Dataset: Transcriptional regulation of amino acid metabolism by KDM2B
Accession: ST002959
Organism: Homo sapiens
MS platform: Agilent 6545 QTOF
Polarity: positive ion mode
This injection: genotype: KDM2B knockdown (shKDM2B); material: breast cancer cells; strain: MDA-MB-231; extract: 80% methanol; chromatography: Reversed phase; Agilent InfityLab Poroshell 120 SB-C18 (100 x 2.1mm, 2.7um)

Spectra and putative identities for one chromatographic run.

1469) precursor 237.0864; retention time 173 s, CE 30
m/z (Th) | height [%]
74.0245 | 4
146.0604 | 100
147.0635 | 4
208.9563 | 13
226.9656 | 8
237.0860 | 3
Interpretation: Composition C11H13N2O4+; not identified further. (p = 0.99).
Annotated peaks: 74.0245 = C2H4NO2+ (loss of C9H9NO2) | 146.0604 = C9H8NO+ (loss of C2H5NO3) | 237.0860 = C11H13N2O4+ (precursor)
Possible structures for C11H12N2O4 [M+H]+ (probability): 0.34 3-(3-hydroxy-2-oxo-2,3-dihydro-1H-indol-3-yl)-alanine, NC(CC1(O)C(=O)Nc2ccccc21)C(=O)O | 0.06 O=C(O)C(Cc1c[nH]c2ccc(O)cc12)NO | 0.04 Formylkynurenine, NC(CC(=O)c1ccccc1NC=O)C(=O)O | 0.56 none of these

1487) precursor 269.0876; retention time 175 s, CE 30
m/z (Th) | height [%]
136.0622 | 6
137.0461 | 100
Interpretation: Best structure, with high confidence: Inosine, O=c1nc[nH]c2c1ncn2C1OC(CO)C(O)C1O (C10H12N4O5, [M+H]+). (p = 0.91).
Annotated peaks: 137.0461 = C5H5N4O+ (piece *n1cnc2c(=O)nc[nH]c21)
Possible structures for C10H12N4O5 [M+H]+ (probability): 0.91 Inosine, O=c1nc[nH]c2c1ncn2C1OC(CO)C(O)C1O | 0.09 none of these

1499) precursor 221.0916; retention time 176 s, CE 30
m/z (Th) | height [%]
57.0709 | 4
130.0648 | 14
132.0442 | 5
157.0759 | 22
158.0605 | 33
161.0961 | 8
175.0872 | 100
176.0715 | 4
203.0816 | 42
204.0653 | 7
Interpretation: Likely formula C11H12N2O3 ([M+H]+, ion C11H13N2O3+). (p = 0.94).
Annotated peaks: 130.0648 = C9H8N+ (loss of C2H5NO3) | 132.0442 = C8H6NO+ (loss of C3H7NO2) | 157.0759 = C10H9N2+ (loss of CH2O2 + H2O) | 158.0605 = C10H8NO+ (loss of CH5NO2) | 175.0872 = C10H11N2O+ (loss of CH2O2) | 176.0715 = C10H10NO2+ (loss of CH3NO) | 203.0816 = C11H11N2O2+ (loss of H2O)
Possible structures for C11H12N2O3 [M+H]+ (probability): 0.46 Oxindolylalanine, NC(CC1C(=O)Nc2ccccc21)C(=O)O | 0.04 O=C(O)C1CC2c3ccccc3NOC2N1 | 0.04 2-(3-amino-2-oxo-3,4-dihydro-1H-quinolin-4-yl)acetic acid, NC1C(=O)Nc2ccccc2C1CC(=O)O | 0.03 O=C(O)C1CC2(O)c3ccccc3NC2N1 | 0.43 none of these

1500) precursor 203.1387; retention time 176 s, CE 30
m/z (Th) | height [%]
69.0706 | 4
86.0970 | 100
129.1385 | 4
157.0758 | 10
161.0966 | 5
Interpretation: Likely formula C9H18N2O3 ([M+H]+, ion C9H19N2O3+). (p = 0.96).
Annotated peaks: 86.0970 = C5H12N+ (loss of C4H7NO3)
Possible structures for C9H18N2O3 [M+H]+ (probability): 0.23 Ala-Ile, CCC(C)C(NC(=O)C(C)N)C(=O)O | 0.04 Ala-Leu, CC(C)CC(NC(=O)C(C)N)C(=O)O | 0.73 none of these

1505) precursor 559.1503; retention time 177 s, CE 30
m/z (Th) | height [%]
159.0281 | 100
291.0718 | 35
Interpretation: Composition C20H24N8NaO10+; not identified further. (p = 0.99).
Annotated peaks: 159.0281 = C5H4N4NaO+
Possible structures for C10H12N4O5 [2M+Na]+ (probability): 0.30 Inosine, O=c1nc[nH]c2c1ncn2C1OC(CO)C(O)C1O | 0.70 none of these

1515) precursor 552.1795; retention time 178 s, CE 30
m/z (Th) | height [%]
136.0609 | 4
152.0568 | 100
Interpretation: Unknown.

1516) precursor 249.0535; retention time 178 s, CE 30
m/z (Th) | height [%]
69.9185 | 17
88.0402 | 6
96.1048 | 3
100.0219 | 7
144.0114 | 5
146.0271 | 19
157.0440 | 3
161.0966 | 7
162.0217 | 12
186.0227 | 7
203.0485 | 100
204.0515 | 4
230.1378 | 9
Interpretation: Likely formula C8H12N2O5S ([M+H]+, ion C8H13N2O5S+). (p = 0.90).
Annotated peaks: 88.0402 = C3H6NO2+ (loss of C5H7NO3S) | 100.0219 = C4H6NS+ (loss of C4H7NO5) | 144.0114 = C5H6NO2S+ (loss of C3H7NO3) | 146.0271 = C5H8NO2S+ (loss of C3H5NO3) | 162.0217 = C5H8NO3S+ (loss of C3H5NO2) | 186.0227 = C7H8NO3S+ (loss of CH5NO2) | 203.0485 = C7H11N2O3S+ (loss of CH2O2)
Possible structures for C8H12N2O5S [M+H]+ (probability): 0.17 CC1(C(=O)O)NC(C(=O)NCC(=O)O)CS1 (in silico) | 0.03 O=C(O)CNC(=O)C1CSCC(C(=O)O)N1 (in silico) | 0.80 none of these

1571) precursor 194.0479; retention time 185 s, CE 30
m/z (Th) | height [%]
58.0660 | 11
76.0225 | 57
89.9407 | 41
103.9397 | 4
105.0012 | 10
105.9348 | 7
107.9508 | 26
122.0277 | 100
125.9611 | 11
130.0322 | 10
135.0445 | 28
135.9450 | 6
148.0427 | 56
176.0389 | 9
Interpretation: Likely formula C6H11NO4S ([M+H]+, ion C6H12NO4S+). (p = 0.99).
Annotated peaks: 58.0660 = C3H8N+ (loss of C3H4O4S) | 76.0225 = C2H6NS+ (loss of C4H6O4) | 105.0012 = C3H5O2S+ (loss of C3H7NO2) | 122.0277 = C3H8NO2S+ (loss of C3H4O2) | 130.0322 = C5H8NOS+ (loss of CH2O2 + H2O) | 148.0427 = C5H10NO2S+ (loss of CH2O2) | 176.0389 = C6H10NO3S+ (loss of H2O)
Possible structures for C6H11NO4S [M+H]+ (probability): 0.44 Lactoylcysteine, CC(O)C(=O)NC(CS)C(=O)O | 0.07 O=C(CCO)NC(CS)C(=O)O | 0.49 none of these

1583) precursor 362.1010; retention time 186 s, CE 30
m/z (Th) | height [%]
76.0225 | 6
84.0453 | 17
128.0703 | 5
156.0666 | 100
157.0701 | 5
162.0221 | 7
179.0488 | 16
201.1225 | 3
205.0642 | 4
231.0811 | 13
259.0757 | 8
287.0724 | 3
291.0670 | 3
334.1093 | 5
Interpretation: Best ion formula, uncertain: C13H20N3O7S+. (p = 0.84).
Annotated peaks: 76.0225 = C2H6NS+ | 84.0453 = C4H6NO+ | 128.0703 = C6H10NO2+ | 156.0666 = C7H10NO3+ | 162.0221 = C5H8NO3S+ | 179.0488 = C5H11N2O3S+ (loss of C8H9NO4) | 205.0642 = C7H13N2O3S+ (loss of C6H7NO4) | 231.0811 = C9H15N2O3S+ (loss of C4H5NO4) | 259.0757 = C10H15N2O4S+ (loss of C3H5NO3) | 334.1093 = C12H20N3O6S+ (loss of CO)

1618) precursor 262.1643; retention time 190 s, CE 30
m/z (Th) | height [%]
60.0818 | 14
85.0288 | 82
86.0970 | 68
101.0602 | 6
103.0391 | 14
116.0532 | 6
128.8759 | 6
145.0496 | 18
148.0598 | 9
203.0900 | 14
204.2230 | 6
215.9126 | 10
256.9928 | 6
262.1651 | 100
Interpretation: Lipid: CAR 5:0;O (C12H23NO5, [M+H]+). Only the carbons, unsaturation and extra oxygens of the chain are known.
Annotated peaks: 60.0818 = C3H10N+ | 85.0288 = C4H5O2+ (loss of C8H19NO3) | 86.0970 = C5H12N+ (loss of C7H12O5) | 101.0602 = C5H9O2+ (loss of C7H15NO3) | 103.0391 = C4H7O3+ (loss of C8H17NO2) | 145.0496 = C6H9O4+ (loss of C6H15NO) | 262.1651 = C12H24NO5+ (precursor)

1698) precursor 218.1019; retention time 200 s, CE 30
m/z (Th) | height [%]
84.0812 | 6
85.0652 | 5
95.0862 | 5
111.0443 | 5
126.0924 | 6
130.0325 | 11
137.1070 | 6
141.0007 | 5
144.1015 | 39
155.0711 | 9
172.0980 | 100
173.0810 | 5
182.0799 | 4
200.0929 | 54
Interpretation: Likely formula C9H15NO5 ([M+H]+, ion C9H16NO5+). (p = 0.97).
Annotated peaks: 84.0812 = C5H10N+ (loss of C4H6O5) | 85.0652 = C5H9O+ (loss of C4H7NO4) | 95.0862 = C7H11+ (loss of C2H5NO5) | 111.0443 = C6H7O2+ (loss of C3H9NO3) | 126.0924 = C7H12NO+ (loss of C2H4O4) | 144.1015 = C7H14NO2+ (loss of C2H2O3) | 155.0711 = C8H11O3+ (loss of CH5NO2) | 172.0980 = C8H14NO3+ (loss of CH2O2) | 173.0810 = C8H13O4+ (loss of CH3NO) | 200.0929 = C9H14NO4+ (loss of H2O)

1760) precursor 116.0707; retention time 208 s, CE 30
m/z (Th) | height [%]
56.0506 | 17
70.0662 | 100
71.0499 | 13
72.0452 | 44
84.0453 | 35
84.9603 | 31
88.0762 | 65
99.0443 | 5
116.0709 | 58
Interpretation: Composition C5H10NO2+; not identified further. Possibly formed in the source. (p = 1.00).
Annotated peaks: 56.0506 = C3H6N+ (loss of C2H4O2) | 70.0662 = C4H8N+ (loss of CH2O2) | 71.0499 = C4H7O+ (loss of CH3NO) | 72.0452 = C3H6NO+ (loss of C2H4O) | 84.0453 = C4H6NO+ (loss of CH4O) | 88.0762 = C4H10NO+ (loss of CO) | 99.0443 = C5H7O2+ (loss of NH3) | 116.0709 = C5H10NO2+ (precursor)

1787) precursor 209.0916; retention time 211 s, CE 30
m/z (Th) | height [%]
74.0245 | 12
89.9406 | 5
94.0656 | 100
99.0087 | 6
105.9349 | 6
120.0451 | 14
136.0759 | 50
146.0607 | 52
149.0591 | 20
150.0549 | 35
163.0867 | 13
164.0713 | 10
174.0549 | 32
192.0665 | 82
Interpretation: Level 2: Kynurenine | C10H12N2O3 | [M+H]+ | Nc1ccccc1C(=O)CC(N)C(=O)O Regioisomers cannot be ruled out by MS2.
Annotated peaks: 74.0245 = C2H4NO2+ (loss of C8H9NO) | 94.0656 = C6H8N+ (piece *c1ccccc1N) | 99.0087 = C4H3O3+ (loss of C6H10N2) | 120.0451 = C7H6NO+ (piece *C(=O)c1ccccc1N) | 136.0759 = C8H10NO+ (piece *CC(=O)c1ccccc1N) | 146.0607 = C9H8NO+ (loss of CH5NO2) | 150.0549 = C8H8NO2+ (loss of C2H5NO) | 163.0867 = C9H11N2O+ (loss of CH2O2) | 164.0713 = C9H10NO2+ (loss of CH3NO) | 174.0549 = C10H8NO2+ (loss of H2O + NH3) | 192.0665 = C10H10NO3+ (loss of NH3)

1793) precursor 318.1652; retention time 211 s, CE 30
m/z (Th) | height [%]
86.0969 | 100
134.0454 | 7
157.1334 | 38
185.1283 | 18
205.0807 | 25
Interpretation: Likely formula C13H23N3O6 ([M+H]+, ion C13H24N3O6+). (p = 0.98).
Annotated peaks: 86.0969 = C5H12N+ | 134.0454 = C4H8NO4+ (loss of C9H16N2O2) | 157.1334 = C8H17N2O+ (loss of C5H7NO5) | 185.1283 = C9H17N2O2+ (loss of C4H7NO4)

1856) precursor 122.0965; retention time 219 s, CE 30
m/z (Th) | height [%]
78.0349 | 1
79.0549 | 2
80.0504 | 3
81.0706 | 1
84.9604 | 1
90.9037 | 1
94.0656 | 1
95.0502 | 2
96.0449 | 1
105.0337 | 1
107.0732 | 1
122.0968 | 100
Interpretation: Composition C8H12N+; not identified further. (p = 0.99).
Annotated peaks: 78.0349 = C5H4N+ (loss of C3H8) | 79.0549 = C6H7+ (loss of C2H5N) | 80.0504 = C5H6N+ (loss of C3H6) | 81.0706 = C6H9+ (loss of C2H3N) | 94.0656 = C6H8N+ (loss of C2H4) | 107.0732 = C7H9N+• | 122.0968 = C8H12N+ (precursor)

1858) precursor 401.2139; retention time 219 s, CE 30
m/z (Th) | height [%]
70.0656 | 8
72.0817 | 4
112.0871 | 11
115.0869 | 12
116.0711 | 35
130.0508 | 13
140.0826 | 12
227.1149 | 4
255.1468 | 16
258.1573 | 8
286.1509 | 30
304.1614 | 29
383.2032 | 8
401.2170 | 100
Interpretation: Likely formula C16H28N6O6 ([M+H]+, ion C16H29N6O6+). (p = 0.97).
Annotated peaks: 70.0656 = C4H8N+ | 72.0817 = C4H10N+ | 112.0871 = C5H10N3+ | 115.0869 = C5H11N2O+ | 116.0711 = C5H10NO2+ | 130.0508 = C5H8NO3+ | 140.0826 = C6H10N3O+ | 227.1149 = C9H15N4O3+ (loss of C7H14N2O3) | 255.1468 = C11H19N4O3+ (loss of C5H10N2O3) | 258.1573 = C10H20N5O3+ (loss of C6H9NO3) | 401.2170 = C16H29N6O6+ (precursor)

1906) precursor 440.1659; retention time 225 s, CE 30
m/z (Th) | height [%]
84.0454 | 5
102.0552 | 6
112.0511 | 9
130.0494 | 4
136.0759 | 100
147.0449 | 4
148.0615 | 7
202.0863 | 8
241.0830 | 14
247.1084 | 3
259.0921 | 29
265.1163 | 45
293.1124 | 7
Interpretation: Likely formula C19H25N3O9 ([M+H]+, ion C19H26N3O9+). (p = 0.99).
Annotated peaks: 84.0454 = C4H6NO+ | 102.0552 = C4H8NO2+ | 112.0511 = C4H6N3O+ | 130.0494 = C5H8NO3+ | 136.0759 = C8H10NO+ | 148.0615 = C5H10NO4+ | 202.0863 = C12H12NO2+ | 241.0830 = C10H13N2O5+ (loss of C9H13NO4)
Possible structures for C19H25N3O9 [M+H]+ (probability): 0.46 Tyr-Glu-Glu, NC(Cc1ccc(O)cc1)C(=O)NC(CCC(=O)O)C(=O)NC(CCC(=O)O)C(=O)O | 0.54 none of these

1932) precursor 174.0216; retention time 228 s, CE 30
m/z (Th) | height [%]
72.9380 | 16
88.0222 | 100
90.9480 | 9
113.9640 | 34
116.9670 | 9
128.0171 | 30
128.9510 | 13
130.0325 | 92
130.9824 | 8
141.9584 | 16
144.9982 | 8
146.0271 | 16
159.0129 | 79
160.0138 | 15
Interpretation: Composition C6H8NO3S+; not identified further. (p = 0.96).
Annotated peaks: 88.0222 = C3H6NS+ (loss of C3H2O3) | 113.9640 = C3NO2S+ (loss of C3H8O) | 128.0171 = C5H6NOS+ (loss of CH2O2) | 130.0325 = C5H8NOS+ (loss of CO2) | 146.0271 = C5H8NO2S+ (loss of CO)

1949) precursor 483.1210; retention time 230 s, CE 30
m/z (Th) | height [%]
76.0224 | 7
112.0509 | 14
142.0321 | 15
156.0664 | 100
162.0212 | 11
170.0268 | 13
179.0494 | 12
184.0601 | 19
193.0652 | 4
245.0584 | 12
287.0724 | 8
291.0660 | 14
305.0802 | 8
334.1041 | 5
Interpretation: Likely formula C16H26N4O9S2 ([M+H]+, ion C16H27N4O9S2+). (p = 0.98).
Annotated peaks: 76.0224 = C2H6NS+ | 112.0509 = C4H6N3O+ | 142.0321 = C6H8NOS+ | 156.0664 = C7H10NO3+ | 184.0601 = C6H8N4O3+• | 291.0660 = C10H15N2O6S+ (loss of C6H12N2O3S) | 334.1041 = C15H16N3O6+ (loss of CH11NO3S2)
Possible structures for C16H26N4O9S2 [M+H]+ (probability): 0.22 CC(NC(CCC(=O)NC(CS)C(=O)NCC(=O)O)C(=O)O)C(=O)NC(CS)C(=O)O (in silico) | 0.78 none of these

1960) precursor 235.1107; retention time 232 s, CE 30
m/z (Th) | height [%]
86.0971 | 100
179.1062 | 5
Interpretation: Likely formula C9H18N2O3S ([M+H]+, ion C9H19N2O3S+). (p = 0.93).
Annotated peaks: 86.0971 = C5H12N+ (loss of C4H7NO3S)
Possible structures for C9H18N2O3S [M+H]+ (probability): 0.19 leucylcysteine, CC(C)CC(N)C(=O)NC(CS)C(=O)O | 0.81 none of these

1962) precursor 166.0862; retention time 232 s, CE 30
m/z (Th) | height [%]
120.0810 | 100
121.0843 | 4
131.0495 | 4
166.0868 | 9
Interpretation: Composition C9H12NO2+; not identified further. (p = 1.00).
Annotated peaks: 120.0810 = C8H10N+ (loss of CH2O2) | 166.0868 = C9H12NO2+ (precursor)

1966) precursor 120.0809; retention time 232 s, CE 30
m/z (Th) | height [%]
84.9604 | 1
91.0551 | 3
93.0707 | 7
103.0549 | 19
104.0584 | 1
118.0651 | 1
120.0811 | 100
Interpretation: Composition C8H10N+; not identified further. Possibly formed in the source. (p = 1.00).
Annotated peaks: 91.0551 = C7H7+ (loss of CH3N) | 93.0707 = C7H9+ (loss of HCN) | 103.0549 = C8H7+ (loss of NH3) | 120.0811 = C8H10N+ (precursor)

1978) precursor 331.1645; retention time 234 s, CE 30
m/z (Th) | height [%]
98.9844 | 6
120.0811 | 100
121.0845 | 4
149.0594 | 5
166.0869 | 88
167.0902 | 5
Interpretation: Composition C18H23N2O4+; not identified further. Likely class: Carboxylic acids and derivatives. (p = 1.00).
Annotated peaks: 120.0811 = C8H10N+ | 149.0594 = C9H9O2+ (loss of C9H14N2O2) | 166.0869 = C9H12NO2+ (loss of C9H11NO2)

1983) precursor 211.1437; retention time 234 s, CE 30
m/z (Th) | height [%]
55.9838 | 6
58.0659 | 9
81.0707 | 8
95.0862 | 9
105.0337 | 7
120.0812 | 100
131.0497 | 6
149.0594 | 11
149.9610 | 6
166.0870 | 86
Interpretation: Composition C11H19N2O2+; not identified further. (p = 1.00).
Annotated peaks: 58.0659 = C3H8N+ (loss of C8H11NO2) | 81.0707 = C6H9+ (loss of C5H10N2O2) | 95.0862 = C7H11+ (loss of C4H8N2O2) | 105.0337 = C7H5O+ (loss of C4H14N2O) | 120.0812 = C8H10N+ (loss of C3H9NO2) | 166.0870 = C9H12NO2+ (loss of C2H7N)

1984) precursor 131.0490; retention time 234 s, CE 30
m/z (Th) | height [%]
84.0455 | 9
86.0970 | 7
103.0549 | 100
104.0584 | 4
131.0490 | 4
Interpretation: Composition C9H7O+; not identified further. (p = 1.00).
Annotated peaks: 103.0549 = C8H7+ (loss of CO) | 131.0490 = C9H7O+ (precursor)
Possible structures for C9H8O2 [M+H-H2O]+ (probability): 0.30 Cinnamic acid, O=C(O)C=Cc1ccccc1 | 0.70 none of these

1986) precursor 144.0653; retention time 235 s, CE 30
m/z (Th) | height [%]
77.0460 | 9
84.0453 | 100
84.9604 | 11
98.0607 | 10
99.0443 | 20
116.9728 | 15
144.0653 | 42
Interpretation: Composition C6H10NO3+; not identified further. (p = 1.00).
Annotated peaks: 84.0453 = C4H6NO+ (loss of C2H4O2) | 98.0607 = C5H8NO+ (loss of CH2O2) | 99.0443 = C5H7O2+ (loss of CH3NO) | 144.0653 = C6H10NO3+ (precursor)
Possible structures (probability): 0.35 Methyl L-pyroglutamate, COC(=O)C1CCC(O)=N1 as [M+H]+ | 0.05 Glutamic acid gamma methyl ester, COC(=O)CCC(N)C(=O)O as [M+H-H2O]+ | 0.04 methyl glutamate, COC(=O)C(N)CCC(=O)O as [M+H-H2O]+ | 0.56 none of these

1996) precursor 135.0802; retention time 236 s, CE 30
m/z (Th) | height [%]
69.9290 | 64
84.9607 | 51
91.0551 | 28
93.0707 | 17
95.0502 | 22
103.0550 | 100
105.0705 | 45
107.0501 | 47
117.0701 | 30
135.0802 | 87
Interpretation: Composition C9H11O+; not identified further. (p = 1.00).
Annotated peaks: 91.0551 = C7H7+ (loss of C2H4O) | 93.0707 = C7H9+ (loss of C2H2O) | 95.0502 = C6H7O+ (loss of C3H4) | 103.0550 = C8H7+ (loss of CH4O) | 105.0705 = C8H9+ (loss of CH2O) | 107.0501 = C7H7O+ (loss of C2H4) | 117.0701 = C9H9+ (loss of H2O) | 135.0802 = C9H11O+ (precursor)

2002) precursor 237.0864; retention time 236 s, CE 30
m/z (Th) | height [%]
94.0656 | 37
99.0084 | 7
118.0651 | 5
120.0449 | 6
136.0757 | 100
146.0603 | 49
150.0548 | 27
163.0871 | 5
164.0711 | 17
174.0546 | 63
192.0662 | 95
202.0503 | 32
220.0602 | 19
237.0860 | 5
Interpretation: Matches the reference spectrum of Formylkynurenine. Formula C11H12N2O4, ion [M+H]+, structure NC(CC(=O)c1ccccc1NC=O)C(=O)O.
Annotated peaks: 94.0656 = C6H8N+ (loss of C5H5NO4) | 99.0084 = C4H3O3+ (loss of C7H10N2O) | 118.0651 = C8H8N+ (loss of C3H5NO4) | 120.0449 = C7H6NO+ (piece *c1ccccc1NC=O) | 136.0757 = C8H10NO+ (loss of C3H3NO3) | 146.0603 = C9H8NO+ (loss of C2H5NO3) | 150.0548 = C8H8NO2+ (piece *C(=O)c1ccccc1NC=O) | 163.0871 = C9H11N2O+ (loss of C2H2O3) | 164.0711 = C9H10NO2+ (piece *CC(=O)c1ccccc1NC=O) | 192.0662 = C10H10NO3+ (loss of CH3NO) | 202.0503 = C11H8NO3+ (loss of H2O + NH3) | 237.0860 = C11H13N2O4+ (precursor)

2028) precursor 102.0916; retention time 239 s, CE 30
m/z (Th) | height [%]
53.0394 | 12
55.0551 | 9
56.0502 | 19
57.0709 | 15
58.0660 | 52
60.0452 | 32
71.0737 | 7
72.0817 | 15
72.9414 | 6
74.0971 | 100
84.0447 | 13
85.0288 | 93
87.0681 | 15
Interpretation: Composition C5H12NO+; not identified further. (p = 0.93).
Annotated peaks: 53.0394 = C4H5+ (loss of CH7NO) | 55.0551 = C4H7+ (loss of CH5NO) | 56.0502 = C3H6N+ (loss of C2H6O) | 57.0709 = C4H9+ (loss of CH3NO) | 58.0660 = C3H8N+ (loss of C2H4O) | 60.0452 = C2H6NO+ (loss of C3H6) | 72.0817 = C4H10N+ (loss of CH2O) | 74.0971 = C4H12N+ (loss of CO)

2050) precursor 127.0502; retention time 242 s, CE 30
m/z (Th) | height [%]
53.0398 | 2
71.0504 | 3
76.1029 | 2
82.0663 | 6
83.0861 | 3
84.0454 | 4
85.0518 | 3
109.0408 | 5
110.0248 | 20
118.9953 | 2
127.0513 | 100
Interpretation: Likely formula C5H6N2O2 ([M+H]+, ion C5H7N2O2+). Likely class: Diazines. (p = 0.98).
Annotated peaks: 53.0398 = C4H5+ (loss of CH2N2O2) | 84.0454 = C4H6NO+ (loss of HNCO) | 109.0408 = C5H5N2O+ (loss of H2O) | 110.0248 = C5H4NO2+ (loss of NH3) | 127.0513 = C5H7N2O2+ (precursor)
Possible structures for C5H6N2O2 [M+H]+ (probability): 0.38 Thymine, Cc1cnc(O)nc1O | 0.04 6-methyl-1H-pyrimidine-2,4-dione, Cc1cc(=O)[nH]c(=O)[nH]1 | 0.03 6-hydroxy-5-methyl-1H-pyrazin-2-one, Cc1ncc(=O)[nH]c1O | 0.55 none of these
